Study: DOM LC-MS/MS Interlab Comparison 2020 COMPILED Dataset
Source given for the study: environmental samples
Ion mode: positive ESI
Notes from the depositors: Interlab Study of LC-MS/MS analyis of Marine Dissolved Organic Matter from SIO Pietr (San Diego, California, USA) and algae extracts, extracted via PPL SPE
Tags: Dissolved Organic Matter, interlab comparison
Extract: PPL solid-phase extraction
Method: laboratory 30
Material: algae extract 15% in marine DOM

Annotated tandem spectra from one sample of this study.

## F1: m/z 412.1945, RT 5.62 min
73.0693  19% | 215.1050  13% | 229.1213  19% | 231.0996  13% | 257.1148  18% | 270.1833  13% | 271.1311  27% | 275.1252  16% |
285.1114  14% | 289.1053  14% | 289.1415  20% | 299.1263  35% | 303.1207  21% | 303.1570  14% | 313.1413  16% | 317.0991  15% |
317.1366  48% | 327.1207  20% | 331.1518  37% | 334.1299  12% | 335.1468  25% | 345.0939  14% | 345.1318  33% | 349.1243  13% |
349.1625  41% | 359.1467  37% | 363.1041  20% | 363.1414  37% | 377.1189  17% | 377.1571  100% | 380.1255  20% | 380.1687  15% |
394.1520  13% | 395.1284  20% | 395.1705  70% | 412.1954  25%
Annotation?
Ion C20H30NO8+, likely [M+NH4]+ of C20H26O8; structure open. Confidence 0.97.
Assigned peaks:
412.1954 precursor
380.1687 C19H26NO7+ loss of CH4O
377.1571 C20H25O7+ loss of H2O + NH3
363.1414 C19H23O7+ loss of CH7NO
359.1467 C20H23O6+ loss of 2 H2O + NH3
349.1625 C19H25O6+ loss of CH5NO2
345.1318 C19H21O6+ loss of CH9NO2
335.1468 C18H23O6+ loss of C2H7NO2
331.1518 C19H23O5+ loss of CH7NO3
327.1207 C19H19O5+ loss of CH11NO3
317.1366 C18H21O5+ loss of C2H9NO3
313.1413 C19H21O4+ loss of CH9NO4
303.1570 C18H23O4+ loss of C2H7NO4
303.1207 C17H19O5+ loss of C3H11NO3
299.1263 C18H19O4+ loss of C2H11NO4
289.1415 C17H21O4+ loss of C3H9NO4
285.1114 C17H17O4+ loss of C3H13NO4
271.1311 C17H19O3+ loss of C3H11NO5
270.1833 C18H24NO+ loss of C2H6O7
231.0996 C14H15O3+ loss of C6H15NO5
229.1213 C15H17O2+ loss of C5H13NO6
215.1050 C14H15O2+ loss of C6H15NO6

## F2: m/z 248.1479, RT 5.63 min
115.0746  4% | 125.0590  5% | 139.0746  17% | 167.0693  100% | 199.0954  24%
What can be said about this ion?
Ion C11H22NO5+, likely [M+NH4]+ of C11H18O5; structure open. Class: Keto acids and derivatives. Confidence 0.95.
Assigned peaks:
199.0954 C10H15O4+ loss of CH7NO
167.0693 C9H11O3+ loss of C2H11NO2
139.0746 C8H11O2+ loss of C3H11NO3
125.0590 C7H9O2+ loss of C4H13NO3
115.0746 C6H11O2+ loss of C5H11NO3

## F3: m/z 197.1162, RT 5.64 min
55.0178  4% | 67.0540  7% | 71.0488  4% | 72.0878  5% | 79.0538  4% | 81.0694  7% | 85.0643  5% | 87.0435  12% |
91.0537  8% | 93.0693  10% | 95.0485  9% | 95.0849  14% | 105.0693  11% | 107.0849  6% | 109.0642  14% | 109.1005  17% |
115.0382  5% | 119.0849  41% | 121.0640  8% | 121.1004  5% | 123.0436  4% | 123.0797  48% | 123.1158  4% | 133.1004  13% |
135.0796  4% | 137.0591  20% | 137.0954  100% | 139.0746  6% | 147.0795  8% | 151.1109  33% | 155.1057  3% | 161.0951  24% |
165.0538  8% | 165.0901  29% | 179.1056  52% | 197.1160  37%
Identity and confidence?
Level 3: related to the [M+H]+ ion of Methyl jasmonate, CCC=CCC1C(=O)CCC1CC(=O)OC, with -C2H4 (-28.0313 Da). Likely C11H16O3, observed as [M+H]+. Treat the relationship as a lead only.
Assigned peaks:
197.1160 precursor
179.1056 C11H15O2+ loss of H2O
165.0901 C10H13O2+ loss of CH4O
161.0951 C11H13O+ loss of 2 H2O
151.1109 C10H15O+ loss of CH2O2
147.0795 C10H11O+ loss of CH6O2
137.0954 C9H13O+ loss of C2H4O2
137.0591 C8H9O2+ loss of C3H8O
133.1004 C10H13+ loss of CH2O2 + H2O
123.1158 C9H15+ loss of C2H2O3
123.0797 C8H11O+ loss of C3H6O2
123.0436 C7H7O2+ loss of C4H10O
121.1004 C9H13+ loss of C2H4O3
121.0640 C8H9O+ loss of C3H8O2
119.0849 C9H11+ loss of C2H6O3
109.1005 C8H13+ loss of C3H4O3
109.0642 C7H9O+ loss of C4H8O2
107.0849 C8H11+ loss of C3H6O3
105.0693 C8H9+ loss of C3H8O3
95.0849 C7H11+ loss of C4H6O3
95.0485 C6H7O+ loss of C5H10O2
93.0693 C7H9+ loss of C4H8O3
91.0537 C7H7+ loss of C4H10O3
85.0643 C5H9O+ loss of C6H8O2
81.0694 C6H9+ loss of C5H8O3
79.0538 C6H7+ loss of C5H10O3
67.0540 C5H7+ loss of C6H10O3
55.0178 C3H3O+ loss of C8H14O2

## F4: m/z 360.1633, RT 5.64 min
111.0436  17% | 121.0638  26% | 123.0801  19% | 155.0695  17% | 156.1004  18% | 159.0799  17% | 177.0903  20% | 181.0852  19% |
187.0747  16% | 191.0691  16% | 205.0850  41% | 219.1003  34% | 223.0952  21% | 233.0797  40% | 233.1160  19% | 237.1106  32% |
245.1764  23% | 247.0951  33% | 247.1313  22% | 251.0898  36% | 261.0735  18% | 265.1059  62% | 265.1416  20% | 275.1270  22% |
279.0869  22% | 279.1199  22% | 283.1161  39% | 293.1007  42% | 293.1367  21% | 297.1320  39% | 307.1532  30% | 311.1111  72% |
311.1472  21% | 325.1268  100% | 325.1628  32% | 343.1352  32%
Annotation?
Ion C16H26NO8+, likely [M+NH4]+ of C16H22O8; structure open. Confidence 0.99.
Assigned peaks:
325.1268 C16H21O7+ loss of H2O + NH3
311.1111 C15H19O7+ loss of CH7NO
297.1320 C15H21O6+ loss of CH5NO2
293.1007 C15H17O6+ loss of CH9NO2
283.1161 C14H19O6+ loss of C2H7NO2
265.1416 C15H21O4+ loss of CH5NO4
265.1059 C14H17O5+ loss of C2H9NO3
261.0735 C14H13O5+ loss of C2H13NO3
251.0898 C13H15O5+ loss of C3H11NO3
247.1313 C15H19O3+ loss of CH7NO5
247.0951 C14H15O4+ loss of C2H11NO4
237.1106 C13H17O4+ loss of C3H9NO4
233.1160 C14H17O3+ loss of C2H9NO5
233.0797 C13H13O4+ loss of C3H13NO4
223.0952 C12H15O4+ loss of C4H11NO4
219.1003 C13H15O3+ loss of C3H11NO5
191.0691 C11H11O3+ loss of C5H15NO5
187.0747 C12H11O2+ loss of C4H15NO6
181.0852 C10H13O3+ loss of C6H13NO5
177.0903 C11H13O2+ loss of C5H13NO6
159.0799 C11H11O+
156.1004 C8H14NO2+
155.0695 C8H11O3+
123.0801 C8H11O+
121.0638 C8H9O+
111.0436 C6H7O2+

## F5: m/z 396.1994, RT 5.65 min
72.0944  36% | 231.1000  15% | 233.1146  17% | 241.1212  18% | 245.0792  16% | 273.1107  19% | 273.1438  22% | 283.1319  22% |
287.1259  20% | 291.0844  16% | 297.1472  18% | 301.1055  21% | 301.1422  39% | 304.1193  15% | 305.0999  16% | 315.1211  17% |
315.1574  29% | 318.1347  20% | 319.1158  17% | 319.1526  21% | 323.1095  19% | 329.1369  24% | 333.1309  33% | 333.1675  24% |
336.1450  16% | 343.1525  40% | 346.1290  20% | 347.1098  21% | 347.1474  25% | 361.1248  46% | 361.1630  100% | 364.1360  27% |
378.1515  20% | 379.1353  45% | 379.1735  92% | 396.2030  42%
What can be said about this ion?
Ion C20H30NO7+, likely [M+NH4]+ of C20H26O7; structure open. Confidence 0.97.
Assigned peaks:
396.2030 precursor
379.1735 C20H27O7+ loss of NH3
361.1630 C20H25O6+ loss of H2O + NH3
347.1474 C19H23O6+ loss of CH7NO
343.1525 C20H23O5+ loss of 2 H2O + NH3
333.1675 C19H25O5+ loss of CH5NO2
333.1309 C18H21O6+ loss of C2H9NO
329.1369 C19H21O5+ loss of CH9NO2
319.1526 C18H23O5+ loss of C2H7NO2
319.1158 C17H19O6+ loss of C3H11NO
315.1574 C19H23O4+ loss of CH7NO3
315.1211 C18H19O5+ loss of C2H11NO2
301.1422 C18H21O4+ loss of C2H9NO3
301.1055 C17H17O5+ loss of C3H13NO2
297.1472 C19H21O3+ loss of CH9NO4
287.1259 C17H19O4+ loss of C3H11NO3
283.1319 C18H19O3+ loss of C2H11NO4
231.1000 C14H15O3+ loss of C6H15NO4
